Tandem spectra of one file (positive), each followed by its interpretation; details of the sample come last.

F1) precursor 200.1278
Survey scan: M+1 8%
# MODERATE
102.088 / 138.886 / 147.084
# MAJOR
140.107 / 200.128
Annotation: Composition C10H18NO3+; not identified further. RT = 7.2 min CE 50.
Assigned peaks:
  140.107 = C8H14NO+ (C2H4O2 lost)
  200.128 = C10H18NO3+ precursor

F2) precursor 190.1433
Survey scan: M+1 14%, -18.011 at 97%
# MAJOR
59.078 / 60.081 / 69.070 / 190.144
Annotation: Composition C9H20NO3+; not identified further. RT = 7.3 min CE 50.
Assigned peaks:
  60.081 = C3H10N+
  69.070 = C5H9+
  190.144 = C9H20NO3+ precursor

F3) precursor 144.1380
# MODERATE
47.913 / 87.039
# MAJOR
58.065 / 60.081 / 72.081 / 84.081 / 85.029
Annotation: Composition C8H18NO+; not identified further. RT = 7.3 min CE 50.
Assigned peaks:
  58.065 = C3H8N+ (C5H10O lost)
  60.081 = C3H10N+ (C5H8O lost)
  72.081 = C4H10N+ (C4H8O lost)
  84.081 = C5H10N+ (C3H8O lost)

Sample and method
Source: Homo sapiens (uninfected)
MS platform: Thermo Orbitrap Exploris 240
Health: uninfected
Time: 12 h
Material: red blood cells
Dose: 41 µM
This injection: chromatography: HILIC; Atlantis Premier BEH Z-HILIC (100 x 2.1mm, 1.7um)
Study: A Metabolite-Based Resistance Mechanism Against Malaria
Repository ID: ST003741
